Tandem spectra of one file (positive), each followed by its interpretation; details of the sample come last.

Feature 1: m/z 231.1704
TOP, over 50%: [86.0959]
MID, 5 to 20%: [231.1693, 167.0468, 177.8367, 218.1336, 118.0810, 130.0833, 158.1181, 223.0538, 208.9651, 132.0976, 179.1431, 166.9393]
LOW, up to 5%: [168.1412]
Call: Ion C11H23N2O3+, likely [M+H]+ of C11H22N2O3; structure open. Likely class: Carboxylic acids and derivatives. RT = 1.4 min.
Annotated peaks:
86.0959 C5H12N+
231.1693 C11H23N2O3+ precursor

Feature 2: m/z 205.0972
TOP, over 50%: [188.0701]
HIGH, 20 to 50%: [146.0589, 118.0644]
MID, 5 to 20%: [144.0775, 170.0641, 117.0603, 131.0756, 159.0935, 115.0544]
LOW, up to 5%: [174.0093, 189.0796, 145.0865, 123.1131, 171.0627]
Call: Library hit: Tryptophan; C11H12N2O2; [M+H]+; NC(Cc1c[nH]c2ccccc12)C(=O)O. The isomer O=C(O)CNCc1c[nH]c2ccccc12 fits about as well. Belongs to Organoheterocyclic compounds > Indoles and derivatives. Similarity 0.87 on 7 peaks. RT = 1.6 min.
Annotated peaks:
115.0544 C9H7+ (loss of C2H6N2O2)
118.0644 C8H8N+ (loss of C3H5NO2)
146.0589 C9H8NO+ (loss of C2H5NO)
188.0701 C11H10NO2+ (loss of NH3)

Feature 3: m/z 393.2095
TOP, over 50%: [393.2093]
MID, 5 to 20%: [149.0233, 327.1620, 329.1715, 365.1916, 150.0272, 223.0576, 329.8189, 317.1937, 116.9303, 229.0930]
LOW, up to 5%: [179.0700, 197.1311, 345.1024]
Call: No confident match or formula. RT = 1.6 min

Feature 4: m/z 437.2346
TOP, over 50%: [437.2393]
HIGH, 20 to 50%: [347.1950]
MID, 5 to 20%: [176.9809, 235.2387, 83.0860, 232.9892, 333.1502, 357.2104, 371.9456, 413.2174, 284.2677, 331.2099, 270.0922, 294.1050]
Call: Unknown. RT = 1.7 min

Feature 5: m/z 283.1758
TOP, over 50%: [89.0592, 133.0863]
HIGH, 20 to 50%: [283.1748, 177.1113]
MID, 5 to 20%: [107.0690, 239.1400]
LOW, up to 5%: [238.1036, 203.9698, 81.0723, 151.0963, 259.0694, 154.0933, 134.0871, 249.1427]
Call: Ion formula C12H27O7+; adduct and structure open. Likely class: Organooxygen compounds. Possibly formed in the source. RT = 2.3 min.
Annotated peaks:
89.0592 C4H9O2+
107.0690 C4H11O3+
133.0863 C6H13O3+
151.0963 C6H15O4+
177.1113 C8H17O4+
283.1748 C12H27O7+ precursor

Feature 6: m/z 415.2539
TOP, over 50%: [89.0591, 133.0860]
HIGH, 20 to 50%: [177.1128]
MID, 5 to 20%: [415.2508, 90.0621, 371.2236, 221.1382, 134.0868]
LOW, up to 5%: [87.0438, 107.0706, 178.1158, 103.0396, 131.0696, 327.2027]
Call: Nonaethylene glycol, C18H38O10, [M+H]+, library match (level 2). SMILES OCCOCCOCCOCCOCCOCCOCCOCCOCCO. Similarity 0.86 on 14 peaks. RT = 2.3 min.
Annotated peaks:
87.0438 C4H7O2+
89.0591 C4H9O2+
107.0706 C4H11O3+
131.0696 C6H11O3+
133.0860 C6H13O3+
221.1382 C10H21O5+
415.2508 C18H39O10+ precursor

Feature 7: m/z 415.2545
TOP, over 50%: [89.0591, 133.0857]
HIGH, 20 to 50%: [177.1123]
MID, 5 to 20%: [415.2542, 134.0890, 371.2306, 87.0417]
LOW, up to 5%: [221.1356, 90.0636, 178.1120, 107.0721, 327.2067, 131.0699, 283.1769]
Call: Putatively Nonaethylene glycol (C18H38O10, [M+H]+): OCCOCCOCCOCCOCCOCCOCCOCCOCCO. (Organic oxygen compounds > Organooxygen compounds). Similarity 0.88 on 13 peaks. RT = 2.3 min.
Annotated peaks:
89.0591 C4H9O2+
131.0699 C6H11O3+
133.0857 C6H13O3+
177.1123 C8H17O4+
415.2542 C18H39O10+ precursor

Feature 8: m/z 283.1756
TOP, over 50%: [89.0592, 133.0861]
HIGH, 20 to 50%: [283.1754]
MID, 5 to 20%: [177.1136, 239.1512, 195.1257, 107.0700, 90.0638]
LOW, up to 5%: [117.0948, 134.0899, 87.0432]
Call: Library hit: Hexaethylene glycol; C12H26O7; [M+H]+; C(O)COCCOCCOCCOCCOCCO. Belongs to Organic oxygen compounds / Organooxygen compounds. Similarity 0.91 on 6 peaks. RT = 2.3 min.
Annotated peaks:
87.0432 C4H7O2+
89.0592 C4H9O2+
133.0861 C6H13O3+
283.1754 C12H27O7+ precursor

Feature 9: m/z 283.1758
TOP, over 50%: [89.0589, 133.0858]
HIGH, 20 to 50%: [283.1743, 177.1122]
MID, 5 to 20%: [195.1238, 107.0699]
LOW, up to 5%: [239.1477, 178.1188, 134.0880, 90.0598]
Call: C12H26O7, seen as [M+H]+. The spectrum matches Hexaethylene glycol, OCCOCCOCCOCCOCCOCCO (MSI level 2). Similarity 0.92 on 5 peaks. RT = 2.4 min.
Annotated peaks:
89.0589 C4H9O2+
133.0858 C6H13O3+
177.1122 C8H17O4+
239.1477 C10H23O6+ (loss of C2H4O)
283.1743 C12H27O7+ precursor

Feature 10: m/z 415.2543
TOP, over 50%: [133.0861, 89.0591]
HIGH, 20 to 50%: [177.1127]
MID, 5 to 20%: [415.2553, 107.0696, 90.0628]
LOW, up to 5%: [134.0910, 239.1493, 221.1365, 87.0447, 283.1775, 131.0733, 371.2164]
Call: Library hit: Nonaethylene glycol; C18H38O10; [M+H]+; OCCOCCOCCOCCOCCOCCOCCOCCOCCO. Belongs to Organic oxygen compounds > Organooxygen compounds. RT = 2.4 min.
Annotated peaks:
87.0447 C4H7O2+
89.0591 C4H9O2+
107.0696 C4H11O3+
133.0861 C6H13O3+
415.2553 C18H39O10+ precursor

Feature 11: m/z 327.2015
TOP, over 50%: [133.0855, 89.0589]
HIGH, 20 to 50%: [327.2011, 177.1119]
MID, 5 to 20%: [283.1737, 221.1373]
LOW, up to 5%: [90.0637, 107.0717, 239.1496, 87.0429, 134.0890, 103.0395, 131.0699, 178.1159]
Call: heptaethylene glycol, OCCOCCOCCOCCOCCOCCOCCO or a close isomer (C14H30O8, [M+H]+). Likely class: Organooxygen compounds. RT = 2.4 min.
Annotated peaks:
89.0589 C4H9O2+
133.0855 C6H13O3+
177.1119 C8H17O4+
221.1373 C10H21O5+
283.1737 C12H27O7+ (loss of C2H4O)
327.2011 C14H31O8+ precursor
Possible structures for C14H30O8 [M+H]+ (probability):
heptaethylene glycol, OCCOCCOCCOCCOCCOCCOCCO 48%
something else 52%

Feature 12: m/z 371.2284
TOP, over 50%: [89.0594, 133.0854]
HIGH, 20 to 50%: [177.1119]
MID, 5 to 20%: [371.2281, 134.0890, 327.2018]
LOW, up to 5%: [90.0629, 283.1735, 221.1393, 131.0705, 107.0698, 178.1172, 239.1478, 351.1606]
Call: Best structure, with high confidence: Octaethylene glycol, OCCOCCOCCOCCOCCOCCOCCOCCO (C16H34O9, [M+H]+). Likely class: Organooxygen compounds. RT = 2.4 min.
Annotated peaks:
89.0594 C4H9O2+
133.0854 C6H13O3+
177.1119 C8H17O4+
283.1735 C12H27O7+ (loss of C4H8O2)
371.2281 C16H35O9+ precursor
Possible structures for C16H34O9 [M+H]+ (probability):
Octaethylene glycol, OCCOCCOCCOCCOCCOCCOCCOCCO 91%
something else 9%

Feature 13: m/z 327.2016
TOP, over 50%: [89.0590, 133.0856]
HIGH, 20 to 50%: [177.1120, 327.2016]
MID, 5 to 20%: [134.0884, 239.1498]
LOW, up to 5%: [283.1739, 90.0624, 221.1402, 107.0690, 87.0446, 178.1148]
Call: Ion formula C14H31O8+; adduct and structure open. RT = 2.5 min.
Annotated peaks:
89.0590 C4H9O2+
133.0856 C6H13O3+
177.1120 C8H17O4+
283.1739 C12H27O7+ (loss of C2H4O)
327.2016 C14H31O8+ precursor

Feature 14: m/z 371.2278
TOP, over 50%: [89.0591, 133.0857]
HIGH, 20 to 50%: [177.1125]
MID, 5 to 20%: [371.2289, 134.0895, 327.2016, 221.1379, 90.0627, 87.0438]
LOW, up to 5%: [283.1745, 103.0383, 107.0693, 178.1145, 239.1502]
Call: Best structure, with high confidence: Octaethylene glycol, OCCOCCOCCOCCOCCOCCOCCOCCO (C16H34O9, [M+H]+). Likely class: Organooxygen compounds. RT = 2.5 min.
Annotated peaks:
87.0438 C4H7O2+
89.0591 C4H9O2+
133.0857 C6H13O3+
177.1125 C8H17O4+
221.1379 C10H21O5+
283.1745 C12H27O7+ (loss of C4H8O2)
371.2289 C16H35O9+ precursor
Possible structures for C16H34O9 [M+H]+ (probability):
Octaethylene glycol, OCCOCCOCCOCCOCCOCCOCCOCCO 91%
something else 9%

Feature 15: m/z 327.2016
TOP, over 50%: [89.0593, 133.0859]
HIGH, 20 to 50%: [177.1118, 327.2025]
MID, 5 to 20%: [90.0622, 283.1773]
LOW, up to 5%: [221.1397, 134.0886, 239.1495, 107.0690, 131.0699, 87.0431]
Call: Ion formula C14H31O8+; adduct and structure open. Likely class: Organooxygen compounds. Possibly formed in the source. RT = 2.5 min.
Annotated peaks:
89.0593 C4H9O2+
133.0859 C6H13O3+
177.1118 C8H17O4+
327.2025 C14H31O8+ precursor

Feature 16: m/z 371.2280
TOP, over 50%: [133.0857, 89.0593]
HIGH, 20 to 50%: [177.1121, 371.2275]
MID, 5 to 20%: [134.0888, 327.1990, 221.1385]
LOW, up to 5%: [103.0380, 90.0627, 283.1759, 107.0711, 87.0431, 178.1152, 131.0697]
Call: Best structure, with high confidence: Octaethylene glycol, OCCOCCOCCOCCOCCOCCOCCOCCO (C16H34O9, [M+H]+). Likely class: Organooxygen compounds. RT = 2.5 min.
Annotated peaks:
89.0593 C4H9O2+
103.0380 C4H7O3+
133.0857 C6H13O3+
177.1121 C8H17O4+
221.1385 C10H21O5+
371.2275 C16H35O9+ precursor
Possible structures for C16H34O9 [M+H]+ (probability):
Octaethylene glycol, OCCOCCOCCOCCOCCOCCOCCOCCO 91%
something else 9%

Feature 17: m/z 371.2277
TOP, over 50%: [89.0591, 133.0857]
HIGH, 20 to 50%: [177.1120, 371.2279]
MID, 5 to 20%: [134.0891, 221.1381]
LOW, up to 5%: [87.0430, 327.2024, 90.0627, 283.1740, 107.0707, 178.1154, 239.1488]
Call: Best structure, with high confidence: Octaethylene glycol, OCCOCCOCCOCCOCCOCCOCCOCCO (C16H34O9, [M+H]+). Likely class: Organooxygen compounds. RT = 2.5 min.
Annotated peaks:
87.0430 C4H7O2+
89.0591 C4H9O2+
133.0857 C6H13O3+
177.1120 C8H17O4+
221.1381 C10H21O5+
371.2279 C16H35O9+ precursor
Possible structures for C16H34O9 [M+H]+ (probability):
Octaethylene glycol, OCCOCCOCCOCCOCCOCCOCCOCCO 92%
something else 8%

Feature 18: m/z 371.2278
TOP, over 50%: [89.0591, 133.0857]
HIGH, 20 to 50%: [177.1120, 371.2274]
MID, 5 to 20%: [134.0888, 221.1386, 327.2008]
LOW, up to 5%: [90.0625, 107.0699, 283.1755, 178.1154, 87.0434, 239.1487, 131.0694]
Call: Best structure, with high confidence: Octaethylene glycol, OCCOCCOCCOCCOCCOCCOCCOCCO (C16H34O9, [M+H]+). Likely class: Organooxygen compounds. RT = 2.5 min.
Annotated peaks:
89.0591 C4H9O2+
107.0699 C4H11O3+
133.0857 C6H13O3+
177.1120 C8H17O4+
221.1386 C10H21O5+
327.2008 C14H31O8+ (loss of C2H4O)
371.2274 C16H35O9+ precursor
Possible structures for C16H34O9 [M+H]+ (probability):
Octaethylene glycol, OCCOCCOCCOCCOCCOCCOCCOCCO 92%
something else 8%

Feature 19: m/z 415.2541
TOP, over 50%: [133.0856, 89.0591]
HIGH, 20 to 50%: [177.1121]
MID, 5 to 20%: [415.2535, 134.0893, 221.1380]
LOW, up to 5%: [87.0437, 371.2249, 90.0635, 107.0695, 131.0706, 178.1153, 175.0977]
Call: [M+H]+ of Nonaethylene glycol (C18H38O10); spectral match. OCCOCCOCCOCCOCCOCCOCCOCCOCCO. (Organooxygen compounds). RT = 2.5 min.
Annotated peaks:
87.0437 C4H7O2+
89.0591 C4H9O2+
107.0695 C4H11O3+
131.0706 C6H11O3+
133.0856 C6H13O3+
177.1121 C8H17O4+
221.1380 C10H21O5+
415.2535 C18H39O10+ precursor

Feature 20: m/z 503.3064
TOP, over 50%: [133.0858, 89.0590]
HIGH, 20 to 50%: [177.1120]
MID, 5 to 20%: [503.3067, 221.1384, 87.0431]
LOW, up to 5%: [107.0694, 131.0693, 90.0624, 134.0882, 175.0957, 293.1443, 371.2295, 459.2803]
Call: Level 2: undecaethylene glycol | C22H46O12 | [M+H]+ | OCCOCCOCCOCCOCCOCCOCCOCCOCCOCCOCCO. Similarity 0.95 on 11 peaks. RT = 2.5 min.
Annotated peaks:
87.0431 C4H7O2+
89.0590 C4H9O2+
107.0694 C4H11O3+
131.0693 C6H11O3+
133.0858 C6H13O3+
175.0957 C8H15O4+
177.1120 C8H17O4+
221.1384 C10H21O5+
503.3067 C22H47O12+ precursor

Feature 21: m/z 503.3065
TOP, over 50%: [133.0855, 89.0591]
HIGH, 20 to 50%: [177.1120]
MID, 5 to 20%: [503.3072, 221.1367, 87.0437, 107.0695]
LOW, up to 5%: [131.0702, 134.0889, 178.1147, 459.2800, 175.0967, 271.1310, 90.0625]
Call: [M+H]+, C22H46O12, OCCOCCOCCOCCOCCOCCOCCOCCOCCOCCOCCO, undecaethylene glycol [level 2]. Belongs to Organic oxygen compounds > Organooxygen compounds. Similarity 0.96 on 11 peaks. RT = 2.6 min.
Annotated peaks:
87.0437 C4H7O2+
89.0591 C4H9O2+
107.0695 C4H11O3+
131.0702 C6H11O3+
133.0855 C6H13O3+
175.0967 C8H15O4+
177.1120 C8H17O4+
221.1367 C10H21O5+
503.3072 C22H47O12+ precursor

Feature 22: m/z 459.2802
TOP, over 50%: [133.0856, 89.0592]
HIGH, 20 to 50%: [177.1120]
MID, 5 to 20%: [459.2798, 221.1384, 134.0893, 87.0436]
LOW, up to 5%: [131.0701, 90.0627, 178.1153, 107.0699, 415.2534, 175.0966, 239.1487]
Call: Putatively decaethylene glycol (C20H42O11, [M+H]+): OCCOCCOCCOCCOCCOCCOCCOCCOCCOCCO. Compound class: Organooxygen compounds. RT = 2.6 min.
Annotated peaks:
87.0436 C4H7O2+
89.0592 C4H9O2+
107.0699 C4H11O3+
131.0701 C6H11O3+
133.0856 C6H13O3+
175.0966 C8H15O4+
177.1120 C8H17O4+
221.1384 C10H21O5+
239.1487 C10H23O6+
415.2534 C18H39O10+ (loss of C2H4O)
459.2798 C20H43O11+ precursor

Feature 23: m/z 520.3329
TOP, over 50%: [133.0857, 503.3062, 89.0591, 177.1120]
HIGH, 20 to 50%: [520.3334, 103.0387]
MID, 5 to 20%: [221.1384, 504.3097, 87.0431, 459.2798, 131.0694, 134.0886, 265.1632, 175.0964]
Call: Tentative: undecaethylene glycol (C22H46O12, [M+NH4]+), OCCOCCOCCOCCOCCOCCOCCOCCOCCOCCOCCO, or a close isomer. Belongs to Organic oxygen compounds / Organooxygen compounds. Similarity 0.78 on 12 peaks. RT = 2.6 min.
Annotated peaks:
87.0431 C4H7O2+
89.0591 C4H9O2+
131.0694 C6H11O3+
133.0857 C6H13O3+
175.0964 C8H15O4+
177.1120 C8H17O4+
221.1384 C10H21O5+
503.3062 C22H47O12+ (loss of NH3)
520.3334 C22H50NO12+ precursor

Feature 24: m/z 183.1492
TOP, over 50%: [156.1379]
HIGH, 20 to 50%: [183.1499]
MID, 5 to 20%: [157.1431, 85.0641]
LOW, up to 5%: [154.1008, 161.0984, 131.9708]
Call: Ion C10H19N2O+, likely [M+H]+ of C10H18N2O; structure open. RT = 2.9 min.
Annotated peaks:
85.0641 C5H9O+ (loss of C5H10N2)
156.1379 C9H18NO+ (loss of HCN)
183.1499 C10H19N2O+ precursor

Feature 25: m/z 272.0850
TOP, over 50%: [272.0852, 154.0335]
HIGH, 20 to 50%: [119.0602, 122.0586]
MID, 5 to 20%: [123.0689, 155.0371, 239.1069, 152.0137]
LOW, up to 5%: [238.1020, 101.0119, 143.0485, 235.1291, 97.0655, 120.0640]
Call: Not annotated. RT = 2.9 min

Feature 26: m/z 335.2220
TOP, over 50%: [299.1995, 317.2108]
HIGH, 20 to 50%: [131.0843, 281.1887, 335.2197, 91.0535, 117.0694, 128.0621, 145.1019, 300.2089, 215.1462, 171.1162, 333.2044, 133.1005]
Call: Ion formula C20H31O4+; adduct and structure open. RT = 3.1 min.
Annotated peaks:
91.0535 C7H7+
117.0694 C9H9+
128.0621 C10H8+•
131.0843 C10H11+
133.1005 C10H13+
171.1162 C13H15+
281.1887 C20H25O+ (loss of 3 H2O)
299.1995 C20H27O2+ (loss of 2 H2O)
317.2108 C20H29O3+ (loss of H2O)
335.2197 C20H31O4+ precursor
Possible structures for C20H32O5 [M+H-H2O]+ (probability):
PGF3alpha (LMFA03010138), CCC=CCC(O)C=CC1C(O)CC(O)C1CC=CCCCC(=O)O 8%
CCC(O)C=CC1C(O)CC(=O)C1CC=CCCCCCCC(=O)O 4%
something else 88%

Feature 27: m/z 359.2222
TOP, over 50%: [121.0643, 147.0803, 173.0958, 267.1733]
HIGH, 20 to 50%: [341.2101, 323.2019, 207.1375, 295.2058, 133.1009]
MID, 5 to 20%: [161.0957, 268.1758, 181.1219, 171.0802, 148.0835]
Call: Ion formula C22H31O4+; adduct and structure open. Likely class: Steroids and steroid derivatives. RT = 3.3 min.
Annotated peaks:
121.0643 C8H9O+
133.1009 C10H13+
147.0803 C10H11O+
161.0957 C11H13O+
171.0802 C12H11O+
173.0958 C12H13O+
181.1219 C11H17O2+
207.1375 C13H19O2+
267.1733 C19H23O+ (loss of C3H8O3)
341.2101 C22H29O3+ (loss of H2O)

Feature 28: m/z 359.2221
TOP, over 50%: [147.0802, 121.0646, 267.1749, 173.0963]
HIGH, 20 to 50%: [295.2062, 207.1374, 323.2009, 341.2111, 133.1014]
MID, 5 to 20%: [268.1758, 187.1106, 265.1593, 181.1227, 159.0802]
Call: Ion C22H31O4+, likely [M+H]+ of C22H30O4; structure open. Likely class: Steroids and steroid derivatives. RT = 3.3 min.
Annotated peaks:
121.0646 C8H9O+
133.1014 C10H13+
147.0802 C10H11O+
159.0802 C11H11O+
173.0963 C12H13O+
181.1227 C11H17O2+
187.1106 C13H15O+
207.1374 C13H19O2+
341.2111 C22H29O3+ (loss of H2O)

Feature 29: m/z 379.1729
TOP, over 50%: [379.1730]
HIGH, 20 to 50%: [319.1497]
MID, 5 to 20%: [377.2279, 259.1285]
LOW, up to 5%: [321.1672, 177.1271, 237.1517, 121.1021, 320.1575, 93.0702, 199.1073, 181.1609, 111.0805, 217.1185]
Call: Ion formula C18H28NaO7+; adduct and structure open. RT = 3.5 min.
Annotated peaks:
93.0702 C7H9+
111.0805 C7H11O+
177.1271 C12H17O+
217.1185 C12H18NaO2+
319.1497 C16H24NaO5+ (loss of C2H4O2)
321.1672 C16H26NaO5+ (loss of C2H2O2)
379.1730 C18H28NaO7+ precursor

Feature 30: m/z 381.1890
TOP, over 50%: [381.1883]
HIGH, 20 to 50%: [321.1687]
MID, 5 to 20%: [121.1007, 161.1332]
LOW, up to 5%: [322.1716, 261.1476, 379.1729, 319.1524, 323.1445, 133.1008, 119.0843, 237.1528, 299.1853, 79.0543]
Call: Ion C18H30NaO7+, likely [M+Na]+ of C18H30O7; structure open. RT = 3.6 min.
Annotated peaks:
79.0543 C6H7+
119.0843 C9H11+
121.1007 C9H13+
133.1008 C10H13+
261.1476 C16H21O3+
299.1853 C16H27O5+ (loss of C2H3NaO2)
321.1687 C18H25O5+ (loss of H5NaO2)
381.1883 C18H30NaO7+ precursor

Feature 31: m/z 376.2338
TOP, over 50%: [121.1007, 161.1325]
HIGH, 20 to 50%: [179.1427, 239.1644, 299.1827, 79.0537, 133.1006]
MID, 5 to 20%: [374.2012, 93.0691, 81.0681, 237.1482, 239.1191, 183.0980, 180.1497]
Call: Ion C18H34NO7+, likely [M+NH4]+ of C18H30O7; structure open. RT = 3.6 min.
Annotated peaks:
79.0537 C6H7+
93.0691 C7H9+
121.1007 C9H13+
133.1006 C10H13+
161.1325 C12H17+
179.1427 C12H19O+
239.1644 C14H23O3+

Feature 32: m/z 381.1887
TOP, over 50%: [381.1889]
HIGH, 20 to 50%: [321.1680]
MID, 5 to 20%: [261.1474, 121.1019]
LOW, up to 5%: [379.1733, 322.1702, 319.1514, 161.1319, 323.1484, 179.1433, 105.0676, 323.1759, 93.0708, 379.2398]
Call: Ion C18H30NaO7+, likely [M+Na]+ of C18H30O7; structure open. RT = 3.6 min.
Annotated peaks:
161.1319 C12H17+
179.1433 C12H19O+
261.1474 C16H21O3+
319.1514 C16H24NaO5+ (loss of C2H6O2)
321.1680 C18H25O5+ (loss of H5NaO2)
381.1889 C18H30NaO7+ precursor
Possible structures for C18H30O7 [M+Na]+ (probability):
2-[6-(2,4-diacetyloxybutyl)-3-methyloxan-2-yl]ethyl acetate, CC(=O)OCCC(CC1CCC(C)C(CCOC(C)=O)O1)OC(C)=O 16%
something else 84%

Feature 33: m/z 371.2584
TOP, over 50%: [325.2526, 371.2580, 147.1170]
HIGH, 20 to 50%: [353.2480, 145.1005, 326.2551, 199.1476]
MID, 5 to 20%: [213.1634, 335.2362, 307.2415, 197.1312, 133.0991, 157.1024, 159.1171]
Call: Ion formula C24H35O3+; adduct and structure open. Likely class: Steroids and steroid derivatives. RT = 4.0 min.
Annotated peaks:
145.1005 C11H13+
147.1170 C11H15+
159.1171 C12H15+
197.1312 C15H17+
199.1476 C15H19+
213.1634 C16H21+
307.2415 C23H31+ (loss of CH2O2 + H2O)
325.2526 C23H33O+ (loss of CH2O2)
335.2362 C24H31O+ (loss of 2 H2O)
371.2580 C24H35O3+ precursor
Possible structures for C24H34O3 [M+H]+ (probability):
CC(CCC(=O)O)C1CCC2C3C=CC4C=CCCC4(C)C3CC(=O)C12C (in silico) 10%
3-Oxo-5beta-chola-8(14),11-dien-24-oic Acid, CC(CCC(=O)O)C1CCC2=C3CCC4CC(=O)CCC4(C)C3C=CC21C 4%
something else 86%

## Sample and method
Sample origin: Homo sapiens
MS platform: maXis
Method: RP C18 LC-MS/MS positive, maXis qTOF
Extract: 90% ethanol
Material: feces (swab extract)
Dataset: AMG 500 antibiotics 09222016
Tags: Fecal, American Gut, antibiotic
